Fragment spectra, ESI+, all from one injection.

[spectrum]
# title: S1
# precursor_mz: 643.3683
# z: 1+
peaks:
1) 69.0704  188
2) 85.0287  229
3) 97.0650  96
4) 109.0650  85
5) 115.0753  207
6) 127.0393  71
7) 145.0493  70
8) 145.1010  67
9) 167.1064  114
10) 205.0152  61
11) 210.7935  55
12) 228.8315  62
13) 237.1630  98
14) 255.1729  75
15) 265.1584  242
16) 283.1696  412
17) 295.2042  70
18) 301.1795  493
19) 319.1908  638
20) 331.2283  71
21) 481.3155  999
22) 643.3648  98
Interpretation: Ion C33H55O12+, likely [M+H]+ of C33H54O12; structure open. Class: Steroids and steroid derivatives. It comes off at 322 s.
Fragment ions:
- 643.3648 C33H55O12+ precursor
- 481.3155 C27H45O7+
- 331.2283 C21H31O3+
- 319.1908 C19H27O4+
- 301.1795 C19H25O3+
- 283.1696 C19H23O2+
- 265.1584 C19H21O+
- 237.1630 C18H21+
- 167.1064 C10H15O2+
- 145.1010 C11H13+
- 145.0493 C6H9O4+
- 127.0393 C6H7O3+
- 115.0753 C6H11O2+
- 109.0650 C7H9O+
- 97.0650 C6H9O+
- 85.0287 C4H5O2+
- 69.0704 C5H9+

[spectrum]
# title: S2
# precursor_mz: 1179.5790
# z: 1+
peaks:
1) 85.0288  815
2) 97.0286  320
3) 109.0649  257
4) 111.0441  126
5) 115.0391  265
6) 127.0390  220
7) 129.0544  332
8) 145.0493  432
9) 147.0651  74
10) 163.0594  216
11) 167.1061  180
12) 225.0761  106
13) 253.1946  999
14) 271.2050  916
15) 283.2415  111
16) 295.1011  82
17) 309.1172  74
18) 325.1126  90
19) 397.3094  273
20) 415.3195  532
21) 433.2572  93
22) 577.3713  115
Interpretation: Composition C56H91O26+; not identified further. Another ion of the same compound would help confirm this. It comes off at 315 s.
Fragment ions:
- 433.2572 C25H37O6+
- 415.3195 C27H43O3+
- 397.3094 C27H41O2+
- 325.1126 C12H21O10+
- 309.1172 C12H21O9+
- 283.2415 C21H31+
- 271.2050 C19H27O+
- 253.1946 C19H25+
- 225.0761 C11H13O5+
- 167.1061 C10H15O2+
- 163.0594 C6H11O5+
- 147.0651 C6H11O4+
- 145.0493 C6H9O4+
- 129.0544 C6H9O3+
- 127.0390 C6H7O3+
- 115.0391 C5H7O3+
- 111.0441 C6H7O2+
- 109.0649 C7H9O+
- 97.0286 C5H5O2+
- 85.0288 C4H5O2+

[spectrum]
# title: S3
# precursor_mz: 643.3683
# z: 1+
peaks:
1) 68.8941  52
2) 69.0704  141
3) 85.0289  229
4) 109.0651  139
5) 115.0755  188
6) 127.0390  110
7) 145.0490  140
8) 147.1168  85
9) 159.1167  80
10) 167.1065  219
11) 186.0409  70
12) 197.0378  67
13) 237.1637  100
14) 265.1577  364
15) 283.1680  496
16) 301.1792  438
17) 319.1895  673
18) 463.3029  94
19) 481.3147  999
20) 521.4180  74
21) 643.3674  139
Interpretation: Ion C33H55O12+, likely [M+H]+ of C33H54O12; structure open. Class: Steroids and steroid derivatives. It comes off at 320 s.
Fragment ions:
- 643.3674 C33H55O12+ precursor
- 481.3147 C27H45O7+
- 319.1895 C19H27O4+
- 301.1792 C19H25O3+
- 265.1577 C19H21O+
- 237.1637 C18H21+
- 167.1065 C10H15O2+
- 159.1167 C12H15+
- 147.1168 C11H15+
- 145.0490 C6H9O4+
- 127.0390 C6H7O3+
- 115.0755 C6H11O2+
- 109.0651 C7H9O+
- 85.0289 C4H5O2+
- 69.0704 C5H9+

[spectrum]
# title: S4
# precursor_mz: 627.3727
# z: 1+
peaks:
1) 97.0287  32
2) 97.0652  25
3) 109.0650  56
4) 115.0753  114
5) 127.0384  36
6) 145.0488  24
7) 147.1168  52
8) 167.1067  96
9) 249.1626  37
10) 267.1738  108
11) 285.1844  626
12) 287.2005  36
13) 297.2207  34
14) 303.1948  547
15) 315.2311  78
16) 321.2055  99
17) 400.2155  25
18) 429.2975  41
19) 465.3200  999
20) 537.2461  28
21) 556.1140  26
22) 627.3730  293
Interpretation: Ion C33H55O11+, likely [M+H]+ of C33H54O11; structure open. Class: Steroids and steroid derivatives. It comes off at 320 s.
Fragment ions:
- 627.3730 C33H55O11+ precursor
- 465.3200 C27H45O6+
- 321.2055 C19H29O4+
- 315.2311 C21H31O2+
- 303.1948 C19H27O3+
- 285.1844 C19H25O2+
- 267.1738 C19H23O+
- 167.1067 C10H15O2+
- 147.1168 C11H15+
- 115.0753 C6H11O2+
- 109.0650 C7H9O+

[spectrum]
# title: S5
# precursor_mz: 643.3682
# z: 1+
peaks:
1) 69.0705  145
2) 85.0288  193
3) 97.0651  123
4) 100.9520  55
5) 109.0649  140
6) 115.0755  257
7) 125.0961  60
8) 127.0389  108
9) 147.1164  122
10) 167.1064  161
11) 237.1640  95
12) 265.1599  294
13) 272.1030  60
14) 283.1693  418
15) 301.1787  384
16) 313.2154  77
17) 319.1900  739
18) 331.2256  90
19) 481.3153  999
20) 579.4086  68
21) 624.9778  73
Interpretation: Ion C33H55O12+, likely [M+H]+ of C33H54O12; structure open. Class: Steroids and steroid derivatives. It comes off at 321 s.
Fragment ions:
- 481.3153 C27H45O7+
- 331.2256 C21H31O3+
- 319.1900 C19H27O4+
- 313.2154 C21H29O2+
- 301.1787 C19H25O3+
- 283.1693 C19H23O2+
- 265.1599 C19H21O+
- 237.1640 C18H21+
- 167.1064 C10H15O2+
- 147.1164 C11H15+
- 127.0389 C6H7O3+
- 125.0961 C8H13O+
- 115.0755 C6H11O2+
- 109.0649 C7H9O+
- 97.0651 C6H9O+
- 85.0288 C4H5O2+
- 69.0705 C5H9+

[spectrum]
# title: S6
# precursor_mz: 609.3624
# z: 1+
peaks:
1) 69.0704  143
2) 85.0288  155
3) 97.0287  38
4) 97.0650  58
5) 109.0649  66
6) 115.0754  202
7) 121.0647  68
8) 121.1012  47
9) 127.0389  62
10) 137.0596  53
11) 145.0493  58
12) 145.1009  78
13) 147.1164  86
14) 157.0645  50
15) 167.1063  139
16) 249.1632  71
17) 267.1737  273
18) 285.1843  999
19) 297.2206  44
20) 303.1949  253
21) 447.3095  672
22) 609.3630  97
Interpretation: Ion C33H53O10+, likely [M+H]+ of C33H52O10; structure open. It comes off at 316 s.
Fragment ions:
- 609.3630 C33H53O10+ precursor
- 447.3095 C27H43O5+
- 303.1949 C19H27O3+
- 297.2206 C21H29O+
- 285.1843 C19H25O2+
- 267.1737 C19H23O+
- 249.1632 C19H21+
- 167.1063 C10H15O2+
- 157.0645 C11H9O+
- 147.1164 C11H15+
- 145.1009 C11H13+
- 145.0493 C6H9O4+
- 137.0596 C8H9O2+
- 127.0389 C6H7O3+
- 121.1012 C9H13+
- 121.0647 C8H9O+
- 115.0754 C6H11O2+
- 109.0649 C7H9O+
- 97.0650 C6H9O+
- 85.0288 C4H5O2+
- 69.0704 C5H9+

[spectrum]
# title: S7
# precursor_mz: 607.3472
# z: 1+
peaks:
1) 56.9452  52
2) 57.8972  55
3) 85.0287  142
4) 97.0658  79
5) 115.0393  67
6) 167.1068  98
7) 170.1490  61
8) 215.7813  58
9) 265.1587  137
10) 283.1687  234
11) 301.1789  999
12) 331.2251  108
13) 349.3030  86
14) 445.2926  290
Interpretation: Composition C33H51O10+; not identified further. Class: Steroids and steroid derivatives. It comes off at 322 s.
Fragment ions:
- 301.1789 C19H25O3+
- 283.1687 C19H23O2+
- 265.1587 C19H21O+
- 167.1068 C10H15O2+
- 115.0393 C5H7O3+
- 97.0658 C6H9O+
- 85.0287 C4H5O2+

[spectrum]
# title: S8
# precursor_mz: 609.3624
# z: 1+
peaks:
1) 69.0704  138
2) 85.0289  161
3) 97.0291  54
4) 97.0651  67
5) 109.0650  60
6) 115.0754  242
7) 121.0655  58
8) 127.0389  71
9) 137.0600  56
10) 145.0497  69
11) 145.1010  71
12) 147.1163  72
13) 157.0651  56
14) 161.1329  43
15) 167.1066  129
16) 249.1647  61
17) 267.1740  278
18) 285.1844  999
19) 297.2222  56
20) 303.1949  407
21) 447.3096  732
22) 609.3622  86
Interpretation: Ion C33H53O10+, likely [M+H]+ of C33H52O10; structure open. It comes off at 317 s.
Fragment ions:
- 609.3622 C33H53O10+ precursor
- 447.3096 C27H43O5+
- 303.1949 C19H27O3+
- 297.2222 C21H29O+
- 285.1844 C19H25O2+
- 267.1740 C19H23O+
- 249.1647 C19H21+
- 167.1066 C10H15O2+
- 161.1329 C12H17+
- 157.0651 C11H9O+
- 147.1163 C11H15+
- 145.1010 C11H13+
- 145.0497 C6H9O4+
- 137.0600 C8H9O2+
- 127.0389 C6H7O3+
- 121.0655 C8H9O+
- 115.0754 C6H11O2+
- 109.0650 C7H9O+
- 97.0651 C6H9O+
- 97.0291 C5H5O2+
- 85.0289 C4H5O2+
- 69.0704 C5H9+

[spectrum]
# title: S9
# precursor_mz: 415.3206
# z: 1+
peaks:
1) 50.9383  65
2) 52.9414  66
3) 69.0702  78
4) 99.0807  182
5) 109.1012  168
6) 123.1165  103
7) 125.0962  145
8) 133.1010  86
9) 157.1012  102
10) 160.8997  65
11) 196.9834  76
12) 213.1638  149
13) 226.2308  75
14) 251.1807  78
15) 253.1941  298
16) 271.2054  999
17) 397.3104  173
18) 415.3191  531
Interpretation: Composition C27H43O3+; not identified further. It comes off at 323 s.
Fragment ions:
- 415.3191 C27H43O3+ precursor
- 397.3104 C27H41O2+ (H2O lost)
- 271.2054 C19H27O+
- 253.1941 C19H25+
- 213.1638 C16H21+
- 157.1012 C12H13+
- 133.1010 C10H13+
- 125.0962 C8H13O+
- 123.1165 C9H15+
- 109.1012 C8H13+
- 99.0807 C6H11O+
- 69.0702 C5H9+

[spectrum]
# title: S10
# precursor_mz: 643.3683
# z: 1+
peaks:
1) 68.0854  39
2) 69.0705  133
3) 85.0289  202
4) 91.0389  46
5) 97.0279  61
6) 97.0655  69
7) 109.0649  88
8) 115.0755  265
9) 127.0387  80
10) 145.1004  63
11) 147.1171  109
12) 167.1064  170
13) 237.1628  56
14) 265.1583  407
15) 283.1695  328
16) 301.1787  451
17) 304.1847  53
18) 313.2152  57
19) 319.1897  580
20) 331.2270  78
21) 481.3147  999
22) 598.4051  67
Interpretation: Ion C33H55O12+, likely [M+H]+ of C33H54O12; structure open. Class: Steroids and steroid derivatives. It comes off at 315 s.
Fragment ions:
- 481.3147 C27H45O7+
- 331.2270 C21H31O3+
- 319.1897 C19H27O4+
- 313.2152 C21H29O2+
- 301.1787 C19H25O3+
- 283.1695 C19H23O2+
- 265.1583 C19H21O+
- 237.1628 C18H21+
- 167.1064 C10H15O2+
- 147.1171 C11H15+
- 145.1004 C11H13+
- 127.0387 C6H7O3+
- 115.0755 C6H11O2+
- 109.0649 C7H9O+
- 97.0655 C6H9O+
- 97.0279 C5H5O2+
- 91.0389 C3H7O3+
- 85.0289 C4H5O2+
- 69.0705 C5H9+

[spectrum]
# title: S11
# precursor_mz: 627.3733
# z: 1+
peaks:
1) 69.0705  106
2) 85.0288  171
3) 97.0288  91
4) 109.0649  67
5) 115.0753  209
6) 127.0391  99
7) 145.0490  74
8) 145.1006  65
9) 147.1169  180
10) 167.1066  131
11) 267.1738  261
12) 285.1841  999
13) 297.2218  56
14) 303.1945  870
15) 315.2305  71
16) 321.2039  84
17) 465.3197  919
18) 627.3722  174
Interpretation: Ion C33H55O11+, likely [M+H]+ of C33H54O11; structure open. Class: Steroids and steroid derivatives. It comes off at 322 s.
Fragment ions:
- 627.3722 C33H55O11+ precursor
- 465.3197 C27H45O6+
- 315.2305 C21H31O2+
- 303.1945 C19H27O3+
- 297.2218 C21H29O+
- 285.1841 C19H25O2+
- 267.1738 C19H23O+
- 167.1066 C10H15O2+
- 147.1169 C11H15+
- 145.1006 C11H13+
- 145.0490 C6H9O4+
- 127.0391 C6H7O3+
- 115.0753 C6H11O2+
- 109.0649 C7H9O+
- 97.0288 C5H5O2+
- 85.0288 C4H5O2+
- 69.0705 C5H9+

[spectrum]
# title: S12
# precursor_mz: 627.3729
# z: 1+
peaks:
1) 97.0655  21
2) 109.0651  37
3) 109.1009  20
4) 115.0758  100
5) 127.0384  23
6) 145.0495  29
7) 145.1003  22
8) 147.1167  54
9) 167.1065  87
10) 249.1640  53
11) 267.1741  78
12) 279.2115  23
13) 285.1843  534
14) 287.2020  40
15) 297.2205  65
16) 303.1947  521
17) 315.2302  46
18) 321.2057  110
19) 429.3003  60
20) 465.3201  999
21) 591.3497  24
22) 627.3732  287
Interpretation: Ion C33H55O11+, likely [M+H]+ of C33H54O11; structure open. Class: Steroids and steroid derivatives. It comes off at 317 s.
Fragment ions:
- 627.3732 C33H55O11+ precursor
- 465.3201 C27H45O6+
- 429.3003 C27H41O4+
- 321.2057 C19H29O4+
- 303.1947 C19H27O3+
- 297.2205 C21H29O+
- 287.2020 C19H27O2+
- 285.1843 C19H25O2+
- 267.1741 C19H23O+
- 249.1640 C19H21+
- 167.1065 C10H15O2+
- 147.1167 C11H15+
- 115.0758 C6H11O2+

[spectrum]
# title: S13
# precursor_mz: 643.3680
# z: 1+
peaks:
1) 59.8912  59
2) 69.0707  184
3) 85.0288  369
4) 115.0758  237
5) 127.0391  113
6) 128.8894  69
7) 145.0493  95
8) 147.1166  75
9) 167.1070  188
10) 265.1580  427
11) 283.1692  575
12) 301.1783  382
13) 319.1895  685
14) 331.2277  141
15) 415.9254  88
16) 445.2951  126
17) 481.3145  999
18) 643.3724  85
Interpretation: Ion C33H55O12+, likely [M+H]+ of C33H54O12; structure open. Class: Steroids and steroid derivatives. It comes off at 319 s.
Fragment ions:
- 643.3724 C33H55O12+ precursor
- 481.3145 C27H45O7+
- 445.2951 C27H41O5+
- 331.2277 C21H31O3+
- 319.1895 C19H27O4+
- 283.1692 C19H23O2+
- 265.1580 C19H21O+
- 167.1070 C10H15O2+
- 147.1166 C11H15+
- 145.0493 C6H9O4+
- 127.0391 C6H7O3+
- 115.0758 C6H11O2+
- 85.0288 C4H5O2+
- 69.0707 C5H9+

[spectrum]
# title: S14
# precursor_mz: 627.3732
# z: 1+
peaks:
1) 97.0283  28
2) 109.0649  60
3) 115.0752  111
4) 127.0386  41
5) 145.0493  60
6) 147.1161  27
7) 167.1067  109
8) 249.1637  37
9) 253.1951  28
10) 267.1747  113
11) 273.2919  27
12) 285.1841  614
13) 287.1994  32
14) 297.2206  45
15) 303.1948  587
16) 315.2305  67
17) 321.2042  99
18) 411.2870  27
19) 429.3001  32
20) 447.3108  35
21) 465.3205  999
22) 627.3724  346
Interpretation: Ion C33H55O11+, likely [M+H]+ of C33H54O11; structure open. Class: Steroids and steroid derivatives. It comes off at 321 s.
Fragment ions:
- 627.3724 C33H55O11+ precursor
- 465.3205 C27H45O6+
- 315.2305 C21H31O2+
- 303.1948 C19H27O3+
- 297.2206 C21H29O+
- 285.1841 C19H25O2+
- 267.1747 C19H23O+
- 167.1067 C10H15O2+
- 145.0493 C6H9O4+
- 127.0386 C6H7O3+
- 115.0752 C6H11O2+
- 109.0649 C7H9O+

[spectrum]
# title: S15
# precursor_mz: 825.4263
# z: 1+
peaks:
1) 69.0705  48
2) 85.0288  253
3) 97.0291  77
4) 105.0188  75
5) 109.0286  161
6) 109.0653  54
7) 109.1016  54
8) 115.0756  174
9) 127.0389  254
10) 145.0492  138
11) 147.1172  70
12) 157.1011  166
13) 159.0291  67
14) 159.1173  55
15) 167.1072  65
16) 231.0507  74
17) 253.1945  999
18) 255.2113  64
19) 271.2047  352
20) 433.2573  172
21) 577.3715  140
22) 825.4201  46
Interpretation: Composition C42H65O16+; not identified further. It comes off at 324 s.
Fragment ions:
- 825.4201 C42H65O16+ precursor
- 577.3715 C33H53O8+
- 433.2573 C25H37O6+
- 271.2047 C19H27O+
- 255.2113 C19H27+
- 253.1945 C19H25+
- 231.0507 C9H11O7+
- 167.1072 C10H15O2+
- 159.1173 C12H15+
- 159.0291 C6H7O5+
- 157.1011 C12H13+
- 147.1172 C11H15+
- 145.0492 C6H9O4+
- 127.0389 C6H7O3+
- 115.0756 C6H11O2+
- 109.1016 C8H13+
- 109.0653 C7H9O+
- 109.0286 C6H5O2+
- 105.0188 C3H5O4+
- 97.0291 C5H5O2+
- 85.0288 C4H5O2+
- 69.0705 C5H9+

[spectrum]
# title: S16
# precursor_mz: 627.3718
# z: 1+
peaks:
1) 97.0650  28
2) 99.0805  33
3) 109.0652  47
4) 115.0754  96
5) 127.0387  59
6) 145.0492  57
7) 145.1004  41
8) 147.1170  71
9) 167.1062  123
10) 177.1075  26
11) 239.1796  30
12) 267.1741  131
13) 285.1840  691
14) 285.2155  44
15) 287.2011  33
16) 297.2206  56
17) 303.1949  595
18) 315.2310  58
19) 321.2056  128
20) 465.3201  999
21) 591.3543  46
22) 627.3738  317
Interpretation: Composition C33H55O11+; not identified further. Class: Steroids and steroid derivatives. It comes off at 318 s.
Fragment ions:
- 627.3738 C33H55O11+ precursor
- 591.3543 C33H51O9+ (2 H2O lost)
- 465.3201 C27H45O6+
- 321.2056 C19H29O4+
- 315.2310 C21H31O2+
- 303.1949 C19H27O3+
- 297.2206 C21H29O+
- 285.1840 C19H25O2+
- 267.1741 C19H23O+
- 167.1062 C10H15O2+
- 147.1170 C11H15+
- 145.1004 C11H13+
- 145.0492 C6H9O4+
- 127.0387 C6H7O3+
- 115.0754 C6H11O2+
- 109.0652 C7H9O+

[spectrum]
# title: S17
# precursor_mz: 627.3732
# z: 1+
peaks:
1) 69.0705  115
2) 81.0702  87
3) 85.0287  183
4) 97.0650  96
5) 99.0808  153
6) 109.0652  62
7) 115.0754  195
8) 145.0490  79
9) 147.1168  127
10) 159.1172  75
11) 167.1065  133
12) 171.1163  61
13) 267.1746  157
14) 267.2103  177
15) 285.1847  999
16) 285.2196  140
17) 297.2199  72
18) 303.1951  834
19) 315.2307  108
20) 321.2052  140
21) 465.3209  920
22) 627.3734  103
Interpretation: Ion C33H55O11+, likely [M+H]+ of C33H54O11; structure open. Class: Steroids and steroid derivatives. It comes off at 323 s.
Fragment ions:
- 627.3734 C33H55O11+ precursor
- 465.3209 C27H45O6+
- 321.2052 C19H29O4+
- 315.2307 C21H31O2+
- 303.1951 C19H27O3+
- 285.1847 C19H25O2+
- 267.2103 C20H27+
- 267.1746 C19H23O+
- 171.1163 C13H15+
- 167.1065 C10H15O2+
- 159.1172 C12H15+
- 147.1168 C11H15+
- 145.0490 C6H9O4+
- 115.0754 C6H11O2+
- 109.0652 C7H9O+
- 99.0808 C6H11O+
- 97.0650 C6H9O+
- 85.0287 C4H5O2+
- 81.0702 C6H9+
- 69.0705 C5H9+

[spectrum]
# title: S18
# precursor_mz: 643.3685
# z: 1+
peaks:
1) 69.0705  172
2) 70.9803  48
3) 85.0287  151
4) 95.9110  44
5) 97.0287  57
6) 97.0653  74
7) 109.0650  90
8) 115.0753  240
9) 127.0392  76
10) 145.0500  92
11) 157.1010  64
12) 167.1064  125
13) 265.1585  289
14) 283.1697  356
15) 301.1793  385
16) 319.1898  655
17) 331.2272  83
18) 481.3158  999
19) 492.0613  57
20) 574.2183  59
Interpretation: Ion C33H55O12+, likely [M+H]+ of C33H54O12; structure open. Class: Steroids and steroid derivatives. It comes off at 324 s.
Fragment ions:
- 481.3158 C27H45O7+
- 331.2272 C21H31O3+
- 319.1898 C19H27O4+
- 301.1793 C19H25O3+
- 283.1697 C19H23O2+
- 265.1585 C19H21O+
- 167.1064 C10H15O2+
- 157.1010 C12H13+
- 145.0500 C6H9O4+
- 127.0392 C6H7O3+
- 115.0753 C6H11O2+
- 109.0650 C7H9O+
- 97.0653 C6H9O+
- 97.0287 C5H5O2+
- 85.0287 C4H5O2+
- 69.0705 C5H9+

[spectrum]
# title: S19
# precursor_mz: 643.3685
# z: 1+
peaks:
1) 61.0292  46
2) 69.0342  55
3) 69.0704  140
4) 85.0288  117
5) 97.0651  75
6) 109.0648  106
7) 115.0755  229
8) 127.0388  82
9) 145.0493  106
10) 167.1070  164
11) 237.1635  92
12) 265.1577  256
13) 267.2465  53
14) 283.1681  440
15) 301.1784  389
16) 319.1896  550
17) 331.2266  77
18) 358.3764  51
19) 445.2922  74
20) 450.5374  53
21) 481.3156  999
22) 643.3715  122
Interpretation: Ion C33H55O12+, likely [M+H]+ of C33H54O12; structure open. Class: Steroids and steroid derivatives. It comes off at 323 s.
Fragment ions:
- 643.3715 C33H55O12+ precursor
- 481.3156 C27H45O7+
- 331.2266 C21H31O3+
- 319.1896 C19H27O4+
- 283.1681 C19H23O2+
- 265.1577 C19H21O+
- 237.1635 C18H21+
- 167.1070 C10H15O2+
- 145.0493 C6H9O4+
- 127.0388 C6H7O3+
- 115.0755 C6H11O2+
- 109.0648 C7H9O+
- 97.0651 C6H9O+
- 85.0288 C4H5O2+
- 69.0704 C5H9+
- 69.0342 C4H5O+
- 61.0292 C2H5O2+

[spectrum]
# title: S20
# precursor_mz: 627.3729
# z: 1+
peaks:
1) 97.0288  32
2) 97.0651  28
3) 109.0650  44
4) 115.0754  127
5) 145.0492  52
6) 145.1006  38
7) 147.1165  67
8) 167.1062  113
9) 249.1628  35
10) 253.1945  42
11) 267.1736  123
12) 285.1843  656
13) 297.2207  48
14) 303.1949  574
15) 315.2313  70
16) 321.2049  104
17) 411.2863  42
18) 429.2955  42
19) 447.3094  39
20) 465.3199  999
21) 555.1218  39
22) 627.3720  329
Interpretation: Ion C33H55O11+, likely [M+H]+ of C33H54O11; structure open. Class: Steroids and steroid derivatives. It comes off at 316 s.
Fragment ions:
- 627.3720 C33H55O11+ precursor
- 465.3199 C27H45O6+
- 321.2049 C19H29O4+
- 315.2313 C21H31O2+
- 303.1949 C19H27O3+
- 297.2207 C21H29O+
- 285.1843 C19H25O2+
- 267.1736 C19H23O+
- 253.1945 C19H25+
- 167.1062 C10H15O2+
- 147.1165 C11H15+
- 145.0492 C6H9O4+
- 115.0754 C6H11O2+
- 109.0650 C7H9O+

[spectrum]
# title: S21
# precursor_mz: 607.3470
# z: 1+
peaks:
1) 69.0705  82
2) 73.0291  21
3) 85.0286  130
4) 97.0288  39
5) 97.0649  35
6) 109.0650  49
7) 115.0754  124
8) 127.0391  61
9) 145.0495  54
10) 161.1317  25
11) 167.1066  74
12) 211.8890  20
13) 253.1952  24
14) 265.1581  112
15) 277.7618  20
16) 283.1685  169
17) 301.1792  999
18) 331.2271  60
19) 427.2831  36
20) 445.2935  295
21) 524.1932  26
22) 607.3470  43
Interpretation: Composition C33H51O10+; not identified further. Class: Steroids and steroid derivatives. It comes off at 321 s.
Fragment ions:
- 607.3470 C33H51O10+ precursor
- 445.2935 C27H41O5+
- 331.2271 C21H31O3+
- 301.1792 C19H25O3+
- 283.1685 C19H23O2+
- 265.1581 C19H21O+
- 167.1066 C10H15O2+
- 145.0495 C6H9O4+
- 127.0391 C6H7O3+
- 115.0754 C6H11O2+
- 109.0650 C7H9O+
- 85.0286 C4H5O2+
- 69.0705 C5H9+

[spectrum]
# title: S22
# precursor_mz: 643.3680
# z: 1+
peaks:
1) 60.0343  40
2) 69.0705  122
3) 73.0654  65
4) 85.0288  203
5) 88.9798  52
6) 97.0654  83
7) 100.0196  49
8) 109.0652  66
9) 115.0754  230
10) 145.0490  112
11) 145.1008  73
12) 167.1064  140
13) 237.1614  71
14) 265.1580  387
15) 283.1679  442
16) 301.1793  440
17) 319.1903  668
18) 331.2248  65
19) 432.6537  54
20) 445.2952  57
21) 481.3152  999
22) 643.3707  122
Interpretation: Ion C33H55O12+, likely [M+H]+ of C33H54O12; structure open. Class: Steroids and steroid derivatives. It comes off at 317 s.
Fragment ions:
- 643.3707 C33H55O12+ precursor
- 481.3152 C27H45O7+
- 445.2952 C27H41O5+
- 319.1903 C19H27O4+
- 301.1793 C19H25O3+
- 265.1580 C19H21O+
- 167.1064 C10H15O2+
- 145.1008 C11H13+
- 145.0490 C6H9O4+
- 115.0754 C6H11O2+
- 109.0652 C7H9O+
- 97.0654 C6H9O+
- 85.0288 C4H5O2+
- 73.0654 C4H9O+
- 69.0705 C5H9+

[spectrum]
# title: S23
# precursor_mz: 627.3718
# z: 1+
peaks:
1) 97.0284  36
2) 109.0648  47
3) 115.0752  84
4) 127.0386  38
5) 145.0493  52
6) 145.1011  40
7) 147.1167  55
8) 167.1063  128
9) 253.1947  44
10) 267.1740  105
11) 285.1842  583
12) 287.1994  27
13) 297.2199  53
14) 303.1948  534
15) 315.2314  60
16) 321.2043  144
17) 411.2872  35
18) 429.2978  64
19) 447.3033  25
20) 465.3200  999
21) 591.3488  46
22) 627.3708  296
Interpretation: Composition C33H55O11+; not identified further. Class: Steroids and steroid derivatives. It comes off at 314 s.
Fragment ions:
- 627.3708 C33H55O11+ precursor
- 465.3200 C27H45O6+
- 315.2314 C21H31O2+
- 303.1948 C19H27O3+
- 285.1842 C19H25O2+
- 267.1740 C19H23O+
- 253.1947 C19H25+
- 167.1063 C10H15O2+
- 147.1167 C11H15+
- 145.1011 C11H13+
- 145.0493 C6H9O4+
- 115.0752 C6H11O2+
- 109.0648 C7H9O+

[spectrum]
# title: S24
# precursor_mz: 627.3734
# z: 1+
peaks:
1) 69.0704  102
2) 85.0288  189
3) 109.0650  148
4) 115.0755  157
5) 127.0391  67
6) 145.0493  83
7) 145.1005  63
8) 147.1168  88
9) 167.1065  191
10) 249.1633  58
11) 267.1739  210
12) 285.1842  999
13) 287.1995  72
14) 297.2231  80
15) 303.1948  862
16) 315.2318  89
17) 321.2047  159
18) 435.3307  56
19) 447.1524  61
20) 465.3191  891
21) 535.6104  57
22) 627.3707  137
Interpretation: Ion C33H55O11+, likely [M+H]+ of C33H54O11; structure open. Class: Steroids and steroid derivatives. It comes off at 322 s.
Fragment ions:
- 627.3707 C33H55O11+ precursor
- 465.3191 C27H45O6+
- 435.3307 C23H47O7+
- 321.2047 C19H29O4+
- 315.2318 C21H31O2+
- 303.1948 C19H27O3+
- 297.2231 C21H29O+
- 287.1995 C19H27O2+
- 285.1842 C19H25O2+
- 267.1739 C19H23O+
- 249.1633 C19H21+
- 167.1065 C10H15O2+
- 147.1168 C11H15+
- 145.1005 C11H13+
- 145.0493 C6H9O4+
- 127.0391 C6H7O3+
- 115.0755 C6H11O2+
- 109.0650 C7H9O+
- 85.0288 C4H5O2+
- 69.0704 C5H9+

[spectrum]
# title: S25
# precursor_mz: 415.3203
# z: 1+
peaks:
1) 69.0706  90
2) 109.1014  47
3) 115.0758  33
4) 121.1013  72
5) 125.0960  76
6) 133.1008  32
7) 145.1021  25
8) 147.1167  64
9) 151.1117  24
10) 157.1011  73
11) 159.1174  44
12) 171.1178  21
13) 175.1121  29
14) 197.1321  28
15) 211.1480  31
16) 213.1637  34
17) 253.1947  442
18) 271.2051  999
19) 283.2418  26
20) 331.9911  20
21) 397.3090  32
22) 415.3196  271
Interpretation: C27H42O3, seen as [M+H]+. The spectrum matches diosgenin, CC1CCC2(OC1)OC1CC3C4CC=C5CC(O)CCC5(C)C4CCC3(C)C1C2C (MSI level 2). Belongs to Prenol lipids. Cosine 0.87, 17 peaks. It comes off at 315 s.
Fragment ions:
- 415.3196 C27H43O3+ precursor
- 283.2418 C21H31+
- 271.2051 C19H27O+
- 253.1947 C19H25+
- 213.1637 C16H21+
- 211.1480 C16H19+
- 197.1321 C15H17+
- 175.1121 C12H15O+
- 171.1178 C13H15+
- 159.1174 C12H15+
- 157.1011 C12H13+
- 147.1167 C11H15+
- 145.1021 C11H13+
- 133.1008 C10H13+
- 125.0960 C8H13O+
- 121.1013 C9H13+
- 115.0758 C6H11O2+
- 109.1014 C8H13+

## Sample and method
Organism: Clivia miniata
Instrument: Orbitrap Fusion
Study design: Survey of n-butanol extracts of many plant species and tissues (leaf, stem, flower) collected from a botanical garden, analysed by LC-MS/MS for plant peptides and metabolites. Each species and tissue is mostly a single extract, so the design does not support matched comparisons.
Material: stem
Setting: botanical garden, adult live plants
Title: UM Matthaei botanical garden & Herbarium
Tags: Plant peptides
Accession: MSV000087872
